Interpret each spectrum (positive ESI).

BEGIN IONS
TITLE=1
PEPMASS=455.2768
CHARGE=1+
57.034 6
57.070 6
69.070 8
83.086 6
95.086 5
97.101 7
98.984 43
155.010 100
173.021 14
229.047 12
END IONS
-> Likely formula C21H43O8P ([M+H]+, ion C21H44O8P+). Likely class: Glycerophospholipids. Retention 338 s.
Assigned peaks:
- 229.047: C6H14O7P+
- 173.021: C3H10O6P+
- 155.010: C3H8O5P+
- 98.984: H4O4P+
- 97.101: C7H13+
- 95.086: C7H11+
- 83.086: C6H11+
- 69.070: C5H9+
- 57.070: C4H9+
- 57.034: C3H5O+

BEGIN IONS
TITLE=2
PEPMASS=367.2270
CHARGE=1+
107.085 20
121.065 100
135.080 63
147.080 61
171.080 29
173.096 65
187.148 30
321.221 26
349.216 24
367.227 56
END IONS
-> The ion is C24H31O3+. Likely class: Steroids and steroid derivatives. Retention 294 s.
Assigned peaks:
- 367.227: C24H31O3+ (precursor)
- 349.216: C24H29O2+ (loss of H2O)
- 321.221: C23H29O+ (loss of CH2O2)
- 187.148: C14H19+ (loss of C10H12O3)
- 173.096: C12H13O+ (loss of C12H18O2)
- 171.080: C12H11O+ (loss of C12H20O2)
- 147.080: C10H11O+
- 135.080: C9H11O+
- 121.065: C8H9O+
- 107.085: C8H11+

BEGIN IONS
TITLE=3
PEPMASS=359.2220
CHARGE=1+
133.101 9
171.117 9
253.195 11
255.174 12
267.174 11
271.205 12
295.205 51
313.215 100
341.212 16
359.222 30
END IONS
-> Likely formula C22H30O4 ([M+H]+, ion C22H31O4+). Retention 287 s.
Chance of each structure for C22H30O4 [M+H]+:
- CC(=O)C1CCC2C3CCC4=CC(=O)CCC4(C)C3C(OC=O)CC12C 0.15
- CC(=O)C1CCC2C3CCC4=CC(=O)CC(C(=O)O)C4(C)C3CCC12C 0.06
- 3-hydroxy-9-oxo-9,10-seco-23,24-bisnor-1,3,5-cholatrienoate, Cc1ccc(O)cc1CCC1C(=O)CCC2(C)C(C(C)C(=O)O)CCC12 0.05
- something else 0.74
Assigned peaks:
- 359.222: C22H31O4+ (precursor)
- 341.212: C22H29O3+ (loss of H2O)
- 313.215: C21H29O2+ (loss of CH2O2)
- 295.205: C21H27O+ (loss of CH2O2 + H2O)
- 271.205: C19H27O+ (loss of C3H4O3)
- 267.174: C19H23O+ (loss of C3H8O3)
- 255.174: C18H23O+ (loss of C4H8O3)
- 253.195: C19H25+ (loss of C3H6O4)
- 171.117: C13H15+ (loss of C9H16O4)

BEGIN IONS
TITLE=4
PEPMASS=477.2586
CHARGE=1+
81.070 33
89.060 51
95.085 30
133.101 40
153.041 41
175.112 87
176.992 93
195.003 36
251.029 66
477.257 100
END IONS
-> Likely formula C21H43O8P ([M+Na]+, ion C21H43NaO8P+). Likely class: Glycerophospholipids. Another ion of the same compound would help confirm this. Retention 338 s.
Assigned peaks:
- 477.257: C21H43NaO8P+ (precursor)
- 251.029: C6H13NaO7P+
- 195.003: C3H9NaO6P+
- 176.992: C3H7NaO5P+
- 175.112: C12H15O+
- 95.085: C7H11+
- 89.060: C4H9O2+
- 81.070: C6H9+

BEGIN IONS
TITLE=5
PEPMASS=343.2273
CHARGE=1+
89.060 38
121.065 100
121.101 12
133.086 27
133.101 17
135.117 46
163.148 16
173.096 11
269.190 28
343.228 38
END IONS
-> Likely formula C22H30O3 ([M+H]+, ion C22H31O3+). Likely class: Steroids and steroid derivatives. Retention 332 s.
Chance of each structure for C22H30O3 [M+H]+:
- 3-oxo-23,24-bisnorchola-1,4-dien-22-oate, CC(C(=O)O)C1CCC2C3CCC4=CC(=O)C=CC4(C)C3CCC12C 0.34
- something else 0.66
Assigned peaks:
- 343.228: C22H31O3+ (precursor)
- 269.190: C19H25O+ (loss of C3H6O2)
- 173.096: C12H13O+ (loss of C10H18O2)
- 163.148: C12H19+ (loss of C10H12O3)
- 135.117: C10H15+
- 121.101: C9H13+
- 121.065: C8H9O+

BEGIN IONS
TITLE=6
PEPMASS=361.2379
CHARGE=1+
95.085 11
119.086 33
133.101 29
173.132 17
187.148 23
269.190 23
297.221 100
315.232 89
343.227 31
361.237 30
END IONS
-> Likely formula C22H32O4 ([M+H]+, ion C22H33O4+). Retention 290 s.
Chance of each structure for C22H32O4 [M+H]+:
- CC(C(=O)O)C1CCC2C3CCC4CC5CCC4(C)C3(O5)C(=O)CC12C 0.19
- CC(C(=O)O)C1CCC2C3CCC4CC(=O)CCC4(C)C3C(=O)CC12C 0.06
- CC(C(=O)O)C1CCC2C3CCC4CC(O)CCC4(C)C3=CC(=O)C12C 0.05
- something else 0.70
Assigned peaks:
- 361.237: C22H33O4+ (precursor)
- 343.227: C22H31O3+ (loss of H2O)
- 315.232: C21H31O2+ (loss of CH2O2)
- 297.221: C21H29O+ (loss of CH2O2 + H2O)
- 269.190: C19H25O+ (loss of C3H8O3)
- 187.148: C14H19+ (loss of C8H14O4)
- 173.132: C13H17+ (loss of C9H16O4)
- 119.086: C9H11+
- 95.085: C7H11+

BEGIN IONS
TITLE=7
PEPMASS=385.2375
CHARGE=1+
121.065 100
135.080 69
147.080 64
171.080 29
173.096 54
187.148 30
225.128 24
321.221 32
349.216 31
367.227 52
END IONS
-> Level 3: related to the [M+H-H2O]+ ion of prednisolone, CC12C=CC(=O)C=C1CCC1C2C(O)CC2(C)C1CCC2(O)C(=O)CO, with +C3H6 (+42.0470 Da). Ion formula C24H33O4+. The scaffold is a hypothesis. Retention 294 s.
Assigned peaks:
- 367.227: C24H31O3+ (loss of H2O)
- 349.216: C24H29O2+ (loss of 2 H2O)
- 321.221: C23H29O+ (loss of CH2O2 + H2O)
- 225.128: C16H17O+ (loss of C8H16O3)
- 187.148: C14H19+ (loss of C10H14O4)
- 173.096: C12H13O+
- 171.080: C12H11O+
- 147.080: C10H11O+
- 135.080: C9H11O+
- 121.065: C8H9O+

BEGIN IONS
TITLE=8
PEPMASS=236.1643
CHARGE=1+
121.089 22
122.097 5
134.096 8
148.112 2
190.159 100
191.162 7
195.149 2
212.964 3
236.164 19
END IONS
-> Likely formula C14H21NO2 ([M+H]+, ion C14H22NO2+). Retention 325 s.
Chance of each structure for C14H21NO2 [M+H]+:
- 2-(2,6-dimethylanilino)-4-methylpentanoic acid, Cc1cccc(C)c1NC(CC(C)C)C(=O)O 0.11
- 2-(3,5-dimethylanilino)-4-methylpentanoic acid, Cc1cc(C)cc(NC(CC(C)C)C(=O)O)c1 0.06
- something else 0.83
Assigned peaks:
- 236.164: C14H22NO2+ (precursor)
- 190.159: C13H20N+ (loss of CH2O2)
- 134.096: C9H12N+ (loss of C5H10O2)
- 122.097: C8H12N+ (loss of C6H10O2)
- 121.089: C8H11N+•

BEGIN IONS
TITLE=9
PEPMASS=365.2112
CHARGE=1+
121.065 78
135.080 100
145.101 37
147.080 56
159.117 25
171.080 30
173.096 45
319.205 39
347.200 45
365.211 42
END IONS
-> Formula only (level 4): ion C24H29O3+; adduct uncertain. Retention 291 s.
Assigned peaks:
- 365.211: C24H29O3+ (precursor)
- 347.200: C24H27O2+ (loss of H2O)
- 319.205: C23H27O+ (loss of CH2O2)
- 173.096: C12H13O+ (loss of C12H16O2)
- 171.080: C12H11O+ (loss of C12H18O2)
- 159.117: C12H15+
- 147.080: C10H11O+
- 145.101: C11H13+
- 135.080: C9H11O+
- 121.065: C8H9O+

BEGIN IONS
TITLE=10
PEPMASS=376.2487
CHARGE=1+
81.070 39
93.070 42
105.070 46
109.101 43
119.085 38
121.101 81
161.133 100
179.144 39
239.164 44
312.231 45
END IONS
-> The ion is C22H34NO4+. Retention 286 s.
Assigned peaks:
- 312.231: C21H30NO+ (loss of CH2O2 + H2O)
- 239.164: C14H23O3+ (loss of C8H11NO)
- 179.144: C12H19O+ (loss of C10H15NO3)
- 161.133: C12H17+
- 121.101: C9H13+
- 119.085: C9H11+
- 109.101: C8H13+
- 105.070: C8H9+
- 93.070: C7H9+
- 81.070: C6H9+

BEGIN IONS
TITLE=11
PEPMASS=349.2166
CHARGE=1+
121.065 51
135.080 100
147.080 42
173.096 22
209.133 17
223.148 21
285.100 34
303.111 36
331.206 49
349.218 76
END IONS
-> The ion is C24H29O2+. Retention 294 s.
Chance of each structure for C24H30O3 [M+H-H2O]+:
- Drospirenone, CC12CCC(=O)C=C1C1CC1C1C2CCC2(C)C1C1CC1C21CCC(=O)O1 0.47
- something else 0.53
Assigned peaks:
- 349.218: C24H29O2+ (precursor)
- 331.206: C24H27O+ (loss of H2O)
- 223.148: C17H19+ (loss of C7H10O2)
- 209.133: C16H17+ (loss of C8H12O2)
- 173.096: C12H13O+ (loss of C12H16O)
- 147.080: C10H11O+
- 135.080: C9H11O+
- 121.065: C8H9O+

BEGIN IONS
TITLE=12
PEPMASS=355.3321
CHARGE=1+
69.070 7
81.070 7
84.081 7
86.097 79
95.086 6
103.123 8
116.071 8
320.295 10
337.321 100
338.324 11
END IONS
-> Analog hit: 3-hydroxytetradecanoyl cadaverine | CCCCCCCCCCCC(O)CC(=O)NCCCCCN | [M+H]+ | delta +26.0157 | +C2H2. That gives C21H42N2O2 ([M+H]+). Treat the relationship as a lead only. Retention 309 s.
Assigned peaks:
- 337.321: C21H41N2O+ (loss of H2O)
- 320.295: C21H38NO+ (loss of H2O + NH3)
- 103.123: C5H15N2+
- 95.086: C7H11+
- 86.097: C5H12N+
- 84.081: C5H10N+
- 81.070: C6H9+
- 69.070: C5H9+

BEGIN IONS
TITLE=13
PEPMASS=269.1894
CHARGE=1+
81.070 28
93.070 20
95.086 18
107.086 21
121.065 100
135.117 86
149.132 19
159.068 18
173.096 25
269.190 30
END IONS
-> The ion is C19H25O+. Retention 322 s.
Assigned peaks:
- 269.190: C19H25O+ (precursor)
- 173.096: C12H13O+ (loss of C7H12)
- 149.132: C11H17+ (loss of C8H8O)
- 135.117: C10H15+ (loss of C9H10O)
- 121.065: C8H9O+ (loss of C11H16)
- 107.086: C8H11+ (loss of C11H14O)
- 95.086: C7H11+ (loss of C12H14O)
- 93.070: C7H9+ (loss of C12H16O)
- 81.070: C6H9+ (loss of C13H16O)

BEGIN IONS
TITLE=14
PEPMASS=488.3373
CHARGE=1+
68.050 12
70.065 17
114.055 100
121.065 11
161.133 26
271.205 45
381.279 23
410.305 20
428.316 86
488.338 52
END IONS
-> The ion is C29H46NO5+. Likely class: Steroids and steroid derivatives. Retention 307 s.
Assigned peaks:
- 488.338: C29H46NO5+ (precursor)
- 428.316: C27H42NO3+ (loss of C2H4O2)
- 410.305: C27H40NO2+ (loss of C2H6O3)
- 381.279: C26H37O2+ (loss of C3H9NO3)
- 271.205: C19H27O+
- 161.133: C12H17+
- 121.065: C8H9O+
- 114.055: C5H8NO2+
- 70.065: C4H8N+
- 68.050: C4H6N+

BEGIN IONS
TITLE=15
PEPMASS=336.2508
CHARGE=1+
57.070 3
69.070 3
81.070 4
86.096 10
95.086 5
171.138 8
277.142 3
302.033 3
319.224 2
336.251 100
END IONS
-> The ion is C18H35NNaO3+. Another ion of the same compound would help confirm this. Retention 308 s.
Assigned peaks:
- 336.251: C18H35NNaO3+ (precursor)
- 319.224: C18H32NaO3+ (loss of NH3)
- 171.138: C10H19O2+ (loss of C8H16NNaO)
- 95.086: C7H11+
- 86.096: C5H12N+
- 81.070: C6H9+
- 69.070: C5H9+
- 57.070: C4H9+

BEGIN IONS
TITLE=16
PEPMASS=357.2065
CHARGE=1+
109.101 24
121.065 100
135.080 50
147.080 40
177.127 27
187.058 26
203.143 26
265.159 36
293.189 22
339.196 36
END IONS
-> Precursor ion composition C22H29O4+; no structure assigned. Retention 306 s.
Assigned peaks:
- 339.196: C22H27O3+ (loss of H2O)
- 293.189: C21H25O+ (loss of CH2O2 + H2O)
- 265.159: C19H21O+ (loss of C3H8O3)
- 203.143: C14H19O+ (loss of C8H10O3)
- 177.127: C12H17O+ (loss of C10H12O3)
- 147.080: C10H11O+
- 135.080: C9H11O+
- 121.065: C8H9O+
- 109.101: C8H13+

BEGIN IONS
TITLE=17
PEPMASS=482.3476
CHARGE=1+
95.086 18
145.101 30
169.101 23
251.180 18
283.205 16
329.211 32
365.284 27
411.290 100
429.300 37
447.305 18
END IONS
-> Likely formula C27H44O6 ([M+NH4]+, ion C27H48NO6+). Likely class: Steroids and steroid derivatives. Retention 292 s.
Chance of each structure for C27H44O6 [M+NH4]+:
- Ecdysone, CC(C(O)CCC(C)(C)O)C1CCC2(O)C3=CC(=O)C4CC(O)C(O)CC4(C)C3CCC12C 0.15
- Ponasterone A, CC(C)CCC(O)C(C)(O)C1CCC2(O)C3=CC(=O)C4CC(O)C(O)CC4(C)C3CCC12C 0.08
- CC(=CCCC(C)C1CCC2C3C(O)CC4CC(O)CC(O)C4(C)C3CC(O)C12C)C(=O)O 0.03
- something else 0.74
Assigned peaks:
- 429.300: C27H41O4+ (loss of 2 H2O + NH3)
- 411.290: C27H39O3+ (loss of H9NO3)
- 365.284: C26H37O+ (loss of CH11NO5)
- 251.180: C19H23+
- 169.101: C13H13+
- 145.101: C11H13+
- 95.086: C7H11+

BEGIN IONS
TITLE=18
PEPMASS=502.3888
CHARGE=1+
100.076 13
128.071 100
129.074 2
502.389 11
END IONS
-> Best ion formula, uncertain: C31H52NO4+. Retention 330 s.
Assigned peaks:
- 502.389: C31H52NO4+ (precursor)
- 128.071: C6H10NO2+
- 100.076: C5H10NO+

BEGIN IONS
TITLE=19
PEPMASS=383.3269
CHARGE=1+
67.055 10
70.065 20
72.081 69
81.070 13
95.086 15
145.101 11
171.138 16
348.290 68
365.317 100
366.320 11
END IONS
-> Likely formula C22H42N2O3 ([M+H]+, ion C22H43N2O3+). Retention 303 s.
Assigned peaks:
- 365.317: C22H41N2O2+ (loss of H2O)
- 348.290: C22H38NO2+ (loss of H2O + NH3)
- 171.138: C10H19O2+
- 145.101: C11H13+
- 95.086: C7H11+
- 81.070: C6H9+
- 72.081: C4H10N+
- 70.065: C4H8N+
- 67.055: C5H7+

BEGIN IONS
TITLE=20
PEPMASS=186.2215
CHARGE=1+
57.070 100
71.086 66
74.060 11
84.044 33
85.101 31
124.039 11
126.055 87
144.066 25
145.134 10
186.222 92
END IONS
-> The ion is C12H28N+. Likely class: Organonitrogen compounds. Retention 340 s.
Assigned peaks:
- 186.222: C12H28N+ (precursor)
- 85.101: C6H13+ (loss of C6H15N)
- 71.086: C5H11+ (loss of C7H17N)
- 57.070: C4H9+ (loss of C8H19N)

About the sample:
Source: Homo sapiens
Instrument: Q Exactive
Study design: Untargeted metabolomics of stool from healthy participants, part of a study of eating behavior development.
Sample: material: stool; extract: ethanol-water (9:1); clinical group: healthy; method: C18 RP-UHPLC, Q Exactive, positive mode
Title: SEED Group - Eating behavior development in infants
Keywords: Metabolomics
